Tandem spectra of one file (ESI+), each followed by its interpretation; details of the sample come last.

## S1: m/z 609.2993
strong (>30%): 609.299 [C26H41N8O9+ (precursor)]
medium (5-30%): 136.076 [C8H10NO+] 203.103 [C8H15N2O4+] 227.114 [C9H15N4O3+] 244.141 [C9H18N5O3+]
weak (<5%): 95.060 [C5H7N2+] 105.066 112.087 [C5H10N3+] 113.071 [C5H9N2O+] 115.087 [C5H11N2O+] 119.049 138.066 [C6H8N3O+] 150.055 [C8H8NO2+] 157.097 [C7H13N2O2+] 185.092 [C8H13N2O3+] 202.119 [C8H16N3O3+] 209.103 [C9H13N4O2+] 233.128 [C13H17N2O2+] 261.123 [C14H17N2O3+] 275.150 [C14H19N4O2+] 362.183 [C17H24N5O4+] 366.166 [C17H24N3O6+] 379.209 [C17H27N6O4+] 390.178 [C18H24N5O5+] 407.204 [C18H27N6O5+] 522.268 [C23H36N7O7+ (C3H5NO2 lost)] 547.299 [C25H39N8O6+ (CH2O3 lost)] 591.289 [C26H39N8O8+ (H2O lost)]
-> C26H41N8O9+; most likely C26H40N8O9 as [M+H]+. No structure assigned. Likely class: Polypeptides. Confidence 0.99. Observed at 3.2 min.
Ranked candidates for C26H40N8O9 [M+H]+: N=C(N)NCCCC(NC(=O)C(N)CO)C(=O)NC(Cc1ccc(O)cc1)C(=O)N1CCCC1C(=O)NC(CO)C(=O)O (in silico) 14%; something else 86%

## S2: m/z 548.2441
strong (>30%): 548.245 [C22H35N7NaO8+ (precursor)]
medium (5-30%): 227.064 [C7H12N2NaO5+] 340.148 419.202 431.201 [C18H28N6NaO5+ (C4H7NO3 lost)] 459.197 [C19H28N6NaO6+ (C3H7NO2 lost)] 477.207 [C19H30N6NaO7+ (C3H5NO lost)]
weak (<5%): 84.081 [C5H10N+] 86.096 [C5H12N+] 110.071 [C5H8N3+] 129.102 [C6H13N2O+] 165.100 [C7H14N2NaO+] 178.059 [C6H9N3NaO2+] 183.150 [C10H19N2O+] 209.053 [C7H10N2NaO4+] 210.037 211.105 [C8H16N2NaO3+] 263.135 [C9H19N4O5+] 286.176 [C13H24N3O4+] 294.142 [C12H21N3NaO4+] 302.159 322.138 330.154 348.164 413.181 [C21H25N4O5+ (CH10N3NaO3 lost)] 414.175 [C18H25N5NaO5+ (C4H10N2O3 lost)] 530.230 531.219
-> C22H35N7NaO8+; most likely C22H35N7O8 as [M+Na]+. No structure assigned. Likely class: Polypeptides. Confidence 0.98. Observed at 3.1 min.

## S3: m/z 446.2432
strong (>30%): 70.065 [C4H8N+] 244.166 [C11H22N3O3+]
medium (5-30%): 71.068 84.081 [C5H10N+] 106.049 129.102 [C6H13N2O+] 130.086 [C6H12NO2+] 132.064 147.113 [C6H15N2O2+] 177.086 226.155 [C11H20N3O2+] 245.169 246.171 315.203 [C14H27N4O4+ (C5H9NOS lost)]
weak (<5%): 85.084 101.107 [C5H13N2+] 104.053 130.068 130.105 131.090 148.116 175.090 205.081 209.128 227.139 227.158 228.160 317.208
-> C19H36N5O5S+; most likely C19H35N5O5S as [M+H]+. No structure assigned. Likely class: Polypeptides. Confidence 0.96. Observed at 3.1 min.
Ranked candidates for C19H35N5O5S [M+H]+: CSCCC(N)C(=O)NC(C)C(=O)N1CCCC1C(=O)NC(CCCCN)C(=O)O (in silico) 23%; something else 77%

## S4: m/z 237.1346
strong (>30%): 110.071 [C5H8N3+ (C6H9NO2 lost)] 237.134 [C11H17N4O2+ (precursor)]
medium (5-30%): 72.081 [C4H10N+ (C7H7N3O2 lost)] 81.045 [C4H5N2+ (C7H12N2O2 lost)] 82.052 83.060 [C4H7N2+ (C7H10N2O2 lost)] 93.045 [C5H5N2+ (C6H12N2O2 lost)] 95.060 [C5H7N2+ (C6H10N2O2 lost)] 164.118 [C9H14N3+ (C2H3NO2 lost)] 166.061 [C7H8N3O2+ (C4H9N lost)] 209.140 [C10H17N4O+ (CO lost)] 220.108 [C11H14N3O2+ (NH3 lost)]
weak (<5%): 55.054 138.066
-> Composition C11H17N4O2+; not identified further. Likely class: Carboxylic acids and derivatives. Confidence 1.00. Observed at 3.1 min.

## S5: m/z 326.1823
strong (>30%): 195.113 [C10H15N2O2+ (C4H9N3O2 lost)] 326.183 [C14H24N5O4+ (precursor)]
medium (5-30%): 70.065 [C4H8N+] 98.060 [C5H8NO+] 125.071 [C6H9N2O+] 167.118 [C9H15N2O+ (C5H9N3O3 lost)] 212.140 [C10H18N3O2+ (C4H6N2O2 lost)] 238.119 [C11H16N3O3+ (C3H8N2O lost)] 308.172 [C14H22N5O3+ (H2O lost)]
weak (<5%): 90.055 122.097 194.129 [C10H16N3O+ (C4H8N2O3 lost)] 237.135
-> C14H24N5O4+; most likely C14H23N5O4 as [M+H]+. No structure assigned. Likely class: Carboxylic acids and derivatives. Confidence 0.87. Observed at 3.2 min.

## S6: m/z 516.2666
strong (>30%): 217.119 [C9H17N2O4+]
medium (5-30%): 70.065 [C4H8N+] 86.096 [C5H12N+] 187.071 [C7H11N2O4+]
weak (<5%): 129.102 141.066 159.077 199.108 300.156 330.203 [C15H28N3O5+ (C7H10N2O4 lost)]
-> C22H38N5O9+; most likely C22H37N5O9 as [M+H]+. No structure assigned. Confidence 0.99. Observed at 3.1 min.

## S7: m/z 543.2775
strong (>30%): 373.172 [C15H25N4O7+ (C8H14N2O2 lost)]
medium (5-30%): 115.087 [C5H11N2O+] 198.124 [C9H16N3O2+] 226.119 [C10H16N3O3+] 258.109 [C10H16N3O5+] 259.093 276.119 [C10H18N3O6+] 356.146 [C15H22N3O7+ (C8H17N3O2 lost)] 543.280 [C23H39N6O9+ (precursor)]
weak (<5%): 84.044 [C4H6NO+] 86.096 143.118 241.082
-> C23H39N6O9+; most likely C23H38N6O9 as [M+H]+. No structure assigned. Confidence 1.00. Observed at 3.1 min.
Ranked candidates for C23H38N6O9 [M+H]+: CCC(C)C(NC(=O)CN)C(=O)N1CCCC1C(=O)NC(CCC(N)=O)C(=O)NC(CCC(=O)O)C(=O)O (in silico) 12%; CC(C)CC(NC(=O)CN)C(=O)N1CCCC1C(=O)NC(CCC(N)=O)C(=O)NC(CCC(=O)O)C(=O)O (in silico) 9%; something else 79%

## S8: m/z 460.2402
strong (>30%): 86.097 [C5H12N+] 185.165 [C10H21N2O+] 231.061 [C8H11N2O6+] 248.088 [C8H14N3O6+]
medium (5-30%): 72.081 [C4H10N+] 87.055 [C3H7N2O+] 124.039 [C6H6NO2+] 152.057 [C5H6N5O+] 168.029 171.040 [C6H7N2O4+] 189.051 [C6H9N2O5+] 213.051 [C8H9N2O5+] 213.160 [C11H21N2O2+] 214.035 230.077 [C8H12N3O5+] 327.203 [C15H27N4O4+ (C4H7NO4 lost)] 361.172 [C14H25N4O7+ (C5H9NO lost)] 460.240 [C19H34N5O8+ (precursor)]
weak (<5%): 69.070 134.045 136.062 [C5H6N5+] 143.045 [C5H7N2O3+] 150.019 [C7H4NO3+] 185.056 196.024 228.134 [C10H18N3O3+] 344.146 443.214 [C19H31N4O8+ (NH3 lost)]
-> C19H34N5O8+; most likely C19H33N5O8 as [M+H]+. No structure assigned. Confidence 0.99. Observed at 3.0 min.
Ranked candidates for C19H33N5O8 [M+H]+: CCC(C)C(NC(=O)C(N)C(C)C)C(=O)NC(CC(N)=O)C(=O)NC(CC(=O)O)C(=O)O (in silico) 15%; CC(C)CC(NC(=O)C(N)C(C)C)C(=O)NC(CC(N)=O)C(=O)NC(CC(=O)O)C(=O)O (in silico) 3%; something else 82%

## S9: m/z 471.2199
strong (>30%): 70.065 [C4H8N+] 86.096 [C5H12N+] 110.071 [C5H8N3+] 130.050 [C5H8NO3+] 141.102 [C7H13N2O+] 147.077 [C5H11N2O3+] 197.129 [C10H17N2O2+] 211.108 [C10H15N2O3+] 244.129 [C10H18N3O4+]
medium (5-30%): 84.044 [C4H6NO+] 84.081 [C5H10N+] 87.055 [C3H7N2O+] 101.071 [C4H9N2O+] 129.102 [C6H13N2O+] 133.061 [C4H9N2O3+] 212.103 [C9H14N3O3+] 226.119 [C10H16N3O3+] 230.077 [C8H12N3O5+] 239.114 [C10H15N4O3+] 244.166 [C11H22N3O3+] 247.104 [C8H15N4O5+] 267.109 [C11H15N4O4+] 325.151 [C14H21N4O5+ (C5H10N2O3 lost)] 326.135 [C14H20N3O6+ (C5H11N3O2 lost)] 339.166 [C15H23N4O5+ (C4H8N2O3 lost)] 409.172 [C18H25N4O7+ (CH6N2O lost)] 437.167 454.193 [C19H28N5O8+ (NH3 lost)]
-> C19H31N6O8+; most likely C19H30N6O8 as [M+H]+. No structure assigned. Confidence 0.95. Observed at 3.1 min.

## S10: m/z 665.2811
strong (>30%): 127.086 [C6H11N2O+] 175.090 [C7H15N2OS+] 203.085 447.154 [C17H27N4O8S+] 532.243 [C22H38N5O8S+ (C4H7NO4 lost)] 560.239 [C23H38N5O9S+ (C3H7NO3 lost)]
medium (5-30%): 86.096 [C5H12N+] 102.055 [C4H8NO2+] 104.053 [C4H10NS+] 201.123 [C9H17N2O3+] 227.066 [C9H11N2O5+] 229.118 [C10H17N2O4+] 233.096 243.152 [C12H23N2OS+] 245.077 [C9H13N2O6+] 261.090 263.139 [C14H19N2O3+] 300.156 312.155 [C14H22N3O5+] 332.127 358.161 [C15H24N3O7+] 376.117 [C14H22N3O7S+] 411.187 [C18H27N4O7+] 429.198 [C18H29N4O8+] 463.204 [C18H31N4O10+] 484.241 542.228 [C23H36N5O8S+ (C3H9NO4 lost)] 665.281 [C26H45N6O12S+ (precursor)]
-> C26H45N6O12S+; most likely C26H44N6O12S as [M+H]+. No structure assigned. Likely class: Polypeptides. Confidence 0.98. Observed at 3.2 min.

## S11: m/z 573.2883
strong (>30%): 199.108 [C9H15N2O3+] 227.103 573.289 [C24H41N6O10+ (precursor)]
medium (5-30%): 86.096 [C5H12N+] 187.108 [C8H15N2O3+] 216.098 [C8H14N3O4+] 217.082 228.135 [C10H18N3O3+] 234.109 [C8H16N3O5+] 329.183 340.187 [C16H26N3O5+] 347.193 [C14H27N4O6+] 454.230 [C20H32N5O7+ (C4H9NO3 lost)] 555.278 [C24H39N6O9+ (H2O lost)]
weak (<5%): 84.081 102.055 [C4H8NO2+] 130.050 [C5H8NO3+] 183.113 188.112 197.129 [C10H17N2O2+] 212.103 215.139 [C10H19N2O3+] 244.129 [C10H18N3O4+] 330.166 [C14H24N3O6+] 455.214 511.289 538.252 556.261 [C24H38N5O10+ (NH3 lost)]
-> C24H41N6O10+; most likely C24H40N6O10 as [M+H]+. No structure assigned. Likely class: Polypeptides. Confidence 0.97. Observed at 3.1 min.

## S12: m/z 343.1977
strong (>30%): 70.065 [C4H8N+] 187.108 [C8H15N2O3+ (C7H12N2O2 lost)] 343.198 [C15H27N4O5+ (precursor)]
medium (5-30%): 72.081 [C4H10N+] 86.096 [C5H12N+] 127.087 [C6H11N2O+] 155.082 [C7H11N2O2+ (C8H16N2O3 lost)] 215.139 [C10H19N2O3+ (C5H8N2O2 lost)] 230.114 [C9H16N3O4+ (C6H11NO lost)] 244.129 [C10H18N3O4+ (C5H9NO lost)] 254.150 [C12H20N3O3+ (C3H7NO2 lost)] 272.161 [C12H22N3O4+ (C3H5NO lost)] 325.188
weak (<5%): 84.081 113.071 129.102 133.061 183.149 208.145 211.144 213.087 226.155 228.171 255.134 297.192
-> C15H27N4O5+; most likely C15H26N4O5 as [M+H]+. No structure assigned. Confidence 0.95. Observed at 3.0 min.
Ranked candidates for C15H26N4O5 [M+H]+: CC(NC(=O)C1CCCN1C(=O)CNC(=O)C(N)C(C)C)C(=O)O (in silico) 23%; something else 77%

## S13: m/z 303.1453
strong (>30%): 110.071 [C5H8N3+ (C10H11NO3 lost)]
medium (5-30%): 83.060 [C4H7N2+] 93.045 [C5H5N2+] 156.077 [C6H10N3O2+ (C9H9NO lost)] 257.140 [C14H17N4O+ (CH2O2 lost)] 285.135 [C15H17N4O2+ (H2O lost)] 303.145 [C15H19N4O3+ (precursor)]
weak (<5%): 138.066 212.118
-> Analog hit: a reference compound | O=C(Cc1ccccc1)NC(Cc1cnc[nH]1)C(=O)O | [M+H]+ | delta +29.0265 | +CH3N. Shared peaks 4, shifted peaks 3. Likely C15H18N4O3, observed as [M+H]+. The link is tentative. Observed at 3.2 min.

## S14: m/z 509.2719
strong (>30%): 124.087 [C6H10N3+] 170.093 [C7H12N3O2+] 509.273 [C23H37N6O7+ (precursor)]
medium (5-30%): 70.065 [C4H8N+] 110.071 [C5H8N3+] 183.149 [C10H19N2O+] 263.115 [C12H15N4O3+] 281.125 [C12H17N4O4+] 299.136
weak (<5%): 83.060 86.096 [C5H12N+] 109.076 [C6H9N2+] 111.075 129.102 152.082 190.098 [C10H12N3O+] 211.145 [C11H19N2O2+] 227.114 228.118 235.119 [C11H15N4O2+] 340.188 392.213 412.221 420.208 422.205 425.205 455.215 491.262 [C23H35N6O6+ (H2O lost)]
-> C23H37N6O7+; most likely C23H36N6O7 as [M+H]+. No structure assigned. Likely class: Polypeptides. Confidence 0.91. Observed at 3.1 min.
Ranked candidates for C23H36N6O7 [M+H]+: CCC(C)C(NC(=O)C1CCCN1)C(=O)NC(CCC(=O)O)C(=O)NC(Cc1cn(C)cn1)C(=O)O (in silico) 16%; CC(C)CC(NC(=O)C1CCCN1)C(=O)NC(CCC(=O)O)C(=O)NC(Cc1cn(C)cn1)C(=O)O (in silico) 5%; something else 79%

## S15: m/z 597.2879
strong (>30%): 229.155 [C11H21N2O3+]
medium (5-30%): 84.045 [C4H6NO+] 101.071 [C4H9N2O+] 183.150 [C10H19N2O+] 241.082 369.141 [C17H23NO8+•]
weak (<5%): 86.097 132.102 181.098 195.077 209.092 213.087 258.109 339.203 340.187 466.194 551.284 579.279 597.289 [C26H41N6O10+ (precursor)]
-> C26H41N6O10+; most likely C26H40N6O10 as [M+H]+. No structure assigned. Confidence 0.96. Observed at 3.2 min.
Ranked candidates for C26H40N6O10 [M+H]+: CCC(C)C(NC(=O)C1CCCN1C(=O)C(CCC(N)=O)NC(=O)C(CCC(=O)O)NC(=O)C1CCC(=O)N1)C(=O)O (in silico) 11%; CC(C)CC(NC(=O)C1CCCN1C(=O)C(CCC(N)=O)NC(=O)C(CCC(=O)O)NC(=O)C1CCC(=O)N1)C(=O)O (in silico) 3%; something else 86%

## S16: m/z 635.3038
strong (>30%): 136.076 [C8H10NO+] 181.097 [C9H13N2O2+] 215.139 [C10H19N2O3+] 292.130 [C14H18N3O4+] 344.182 [C17H28O7+•] 421.173 [C21H27NO8+•]
medium (5-30%): 84.044 [C4H6NO+] 91.054 [C7H7+] 118.086 [C5H12NO2+] 147.044 [C9H7O2+] 209.092 [C10H13N2O3+] 258.109 [C10H16N3O5+] 275.103 326.172 [C17H26O6+•] 404.146 635.305 [C29H43N6O10+ (precursor)]
weak (<5%): 119.049 [C8H7O+] 164.071 181.061 202.087 240.098 241.082 258.076 264.135 387.120 393.178 617.294 618.279
-> C29H43N6O10+; most likely C29H42N6O10 as [M+H]+. No structure assigned. Likely class: Carboxylic acids and derivatives. Confidence 1.00. Observed at 3.2 min.
Ranked candidates for C29H42N6O10 [M+H]+: CC(C)C(NC(=O)C1CCCN1C(=O)C(CCC(=O)O)NC(=O)C(CCC(N)=O)NC(=O)C(N)Cc1ccc(O)cc1)C(=O)O (in silico) 23%; something else 77%

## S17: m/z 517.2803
strong (>30%): 70.065 [C4H8N+] 127.087 [C6H11N2O+] 175.090 [C7H15N2OS+] 203.085 244.166 [C11H22N3O3+] 245.169
medium (5-30%): 71.069 84.081 [C5H10N+] 85.084 104.053 [C4H10NS+] 128.090 129.102 [C6H13N2O+] 130.086 [C6H12NO2+] 130.106 141.103 [C7H13N2O+] 147.113 [C6H15N2O2+] 148.116 169.097 [C8H13N2O2+] 176.093 204.088 226.155 [C11H20N3O2+] 227.159 315.203 [C14H27N4O4+] 316.206
weak (<5%): 82.065 [C5H8N+] 101.107 [C5H13N2+] 131.090 447.247
-> C22H41N6O6S+; most likely C22H40N6O6S as [M+H]+. No structure assigned. Confidence 0.99. Observed at 3.1 min.
Ranked candidates for C22H40N6O6S [M+H]+: CSCCC(NC(=O)C(C)N)C(=O)NC(C)C(=O)N1CCCC1C(=O)NC(CCCCN)C(=O)O (in silico) 20%; something else 80%

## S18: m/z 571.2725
strong (>30%): 187.108 [C8H15N2O3+] 188.111
medium (5-30%): 73.084 74.060 [C3H8NO+] 86.096 [C5H12N+] 129.102 [C6H13N2O+] 185.056 186.059 226.155 [C11H20N3O2+] 240.098 [C10H14N3O4+] 268.093 [C11H14N3O5+] 269.097 286.104 [C11H16N3O6+] 287.107 331.198 367.162 [C18H25NO7+•] 368.165 [C13H26N3O9+] 385.173 386.176 [C13H28N3O10+ (C11H11N3 lost)]
weak (<5%): 84.081 [C5H10N+] 143.045 234.145 241.102 258.109 259.112 339.167 340.170
-> Composition C24H39N6O10+; not identified further. Another ion of the same compound would help confirm this. Confidence 0.92. Observed at 3.2 min.

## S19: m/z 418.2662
strong (>30%): 84.081 [C5H10N+] 129.102 [C6H13N2O+] 418.266 [C18H36N5O6+ (precursor)]
medium (5-30%): 86.096 [C5H12N+] 101.107 [C5H13N2+] 177.087 [C6H13N2O4+] 197.165 [C11H21N2O+] 215.139 [C10H19N2O3+] 224.176 [C12H22N3O+ (C6H14N2O5 lost)] 242.186 [C12H24N3O2+ (C6H12N2O4 lost)] 400.256 [C18H34N5O5+ (H2O lost)]
weak (<5%): 74.060 [C3H8NO+] 152.143 159.076 185.129 225.160 [C12H21N2O2+ (C6H15N3O4 lost)] 272.161 [C12H22N3O4+ (C6H14N2O2 lost)] 290.171 [C12H24N3O5+ (C6H12N2O lost)] 343.235 [C16H31N4O4+ (C2H5NO2 lost)]
-> C18H36N5O6+; most likely C18H35N5O6 as [M+H]+. No structure assigned. Confidence 1.00. Observed at 3.1 min.

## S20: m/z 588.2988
strong (>30%): 84.081 [C5H10N+] 187.108 [C8H15N2O3+] 202.083 285.120 [C11H17N4O5+] 303.130 [C11H19N4O6+] 384.188 402.199 [C16H28N5O7+ (C8H14N2O3 lost)]
medium (5-30%): 115.050 [C4H7N2O2+] 129.102 [C6H13N2O+] 136.076 [C8H10NO+] 157.061 [C6H9N2O3+] 185.056 198.088 [C8H12N3O3+] 226.119 [C10H16N3O3+] 244.130 259.104 [C9H15N4O5+] 267.109 [C11H15N4O4+] 268.093 356.194 [C17H28N2O6+•] 358.173 366.178 374.204 407.193 [C19H27N4O6+ (C5H15N3O4 lost)]
weak (<5%): 86.096 [C5H12N+] 174.088 [C6H12N3O3+] 257.125 [C10H17N4O4+] 339.167 345.145
-> C24H42N7O10+; most likely C24H41N7O10 as [M+H]+. No structure assigned. Likely class: Carboxylic acids and derivatives. Confidence 0.94. Observed at 3.2 min.

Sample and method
Organism or sample type: Bifidobacterium longum
Mass spectrometer: Orbitrap Fusion Lumos
Preparation in this study: Culture extracted with methanol-water (4:1); reverse-phase C18 LC-MS, positive electrospray, Orbitrap Fusion Lumos.
Time: 8 hours
Treatment: GR-7 (bile salt hydrolase inhibitor) with cholic acid and deoxycholic acid
Method: C18 reverse phase, positive ESI, Orbitrap Fusion Lumos
Material: culture
Extract: methanol-water (4:1)
Title: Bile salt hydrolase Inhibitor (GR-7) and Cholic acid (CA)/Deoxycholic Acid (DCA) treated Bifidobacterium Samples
